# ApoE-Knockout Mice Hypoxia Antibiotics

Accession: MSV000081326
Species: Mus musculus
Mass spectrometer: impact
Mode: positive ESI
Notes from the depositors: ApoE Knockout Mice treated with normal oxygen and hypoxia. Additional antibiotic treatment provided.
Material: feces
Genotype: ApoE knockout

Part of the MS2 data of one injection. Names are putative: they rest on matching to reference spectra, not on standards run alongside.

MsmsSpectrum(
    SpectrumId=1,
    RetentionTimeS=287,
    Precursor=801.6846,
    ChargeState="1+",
    ms2=[(86.098, 6), (184.073, 100, "C5H15NO4P+"), (185.076, 11), (186.073, 4), (326.306, 4, "C20H40NO2+"), (538.518, 10, "C34H68NO3+"), (539.520, 8)]
)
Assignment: Level 3: SM 41:1;O2 | C46H93N2O6P | [M+H]+.

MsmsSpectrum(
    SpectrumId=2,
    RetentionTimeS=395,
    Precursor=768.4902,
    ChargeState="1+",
    ms2=[(111.081, 6, "C7H11O+"), (121.101, 10, "C9H13+"), (125.062, 7), (125.100, 6), (135.120, 6), (143.072, 11, "C10H9N+•"), (149.096, 5, "C10H13O+"), (167.107, 77, "C10H15O2+"), (168.111, 7), (181.121, 25), (184.074, 70), (185.118, 100, "C10H17O3+"), (186.121, 12), (199.133, 38, "C11H19O3+"), (200.143, 6), (203.129, 10, "C10H19O4+"), (309.161, 7), (347.338, 5), (351.215, 7, "C20H31O5+"), (352.219, 8), (369.227, 53, "C20H33O6+"), (370.229, 9), (383.211, 7), (383.245, 19, "C21H35O6+"), (384.241, 8), (387.230, 6), (439.239, 6), (768.488, 35, "C41H70NO12+ (precursor)")]
)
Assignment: [M+NH4]+ of C41H66O12. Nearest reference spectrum Monactin, CCC1CC2CCC(O2)C(C)C(=O)OC(C)CC2CCC(O2)C(C)C(=O)OC(C)CC2CCC(O2)C(C)C(=O)OC(C)CC2CCC(O2)C(C)C(=O)O1; the fit is partial, so an isomer is as likely.

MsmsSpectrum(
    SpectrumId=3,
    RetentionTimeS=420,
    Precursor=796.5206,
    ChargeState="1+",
    ms2=[(107.085, 6, "C8H11+"), (121.099, 4), (125.097, 12, "C8H13O+"), (139.109, 4), (143.070, 14, "C7H11O3+"), (144.074, 5), (153.129, 5), (167.107, 24, "C10H15O2+"), (168.111, 9), (181.122, 71, "C11H17O2+"), (182.126, 12), (185.117, 24, "C10H17O3+"), (186.122, 6), (199.133, 100, "C11H19O3+"), (200.138, 13), (383.243, 23, "C21H35O6+"), (384.241, 7), (397.262, 8), (796.517, 32, "C43H74NO12+ (precursor)")]
)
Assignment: [M+NH4]+ of C43H70O12. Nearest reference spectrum Trinactin, CCC1CC2CCC(O2)C(C)C(=O)OC(CC)CC2CCC(O2)C(C)C(=O)OC(CC)CC2CCC(O2)C(C)C(=O)OC(C)CC2CCC(O2)C(C)C(=O)O1; the fit is partial, so an isomer is as likely.

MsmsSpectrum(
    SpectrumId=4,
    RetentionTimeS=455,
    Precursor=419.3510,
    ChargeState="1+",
    ms2=[(125.059, 13, "C7H9O2+"), (126.068, 5), (141.037, 5), (141.053, 7), (153.055, 100, "C8H9O3+"), (154.058, 10), (192.167, 4), (195.098, 4)]
)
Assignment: Likely formula C27H46O3 ([M+H]+, ion C27H47O3+).
Possible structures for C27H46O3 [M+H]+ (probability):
  0.08 CCCCCCCCCCCCCCCCCCCCC1=CC(=O)C=C(OC)C1=O (in silico)
  0.04 COc1c(O)cc(O)cc1CCC(C)CCCC(C)CCCC(C)CCC=C(C)C
  0.88 not listed

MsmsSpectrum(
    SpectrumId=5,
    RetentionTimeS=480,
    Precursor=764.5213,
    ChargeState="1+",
    ms2=[(89.058, 6), (101.073, 32), (104.107, 6, "C5H14NO+"), (107.086, 6, "C8H11+"), (124.997, 6), (133.090, 7), (146.977, 8), (147.121, 8), (148.013, 6), (177.117, 6), (178.045, 6), (184.032, 7), (184.074, 100, "C5H15NO4P+"), (185.077, 18), (322.206, 9), (335.202, 6, "C23H27O2+"), (463.770, 6), (551.342, 7), (563.387, 8, "C33H56O5P+"), (564.380, 6, "C32H55NO5P+"), (590.360, 6, "C33H53NO6P+"), (598.030, 8), (607.716, 9), (638.901, 7), (665.456, 7, "C38H66O7P+ loss of C5H9NO"), (720.108, 6), (760.604, 7), (761.583, 8)]
)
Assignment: Likely formula C43H74NO8P ([M+H]+, ion C43H75NO8P+). Class: Glycerophospholipids.
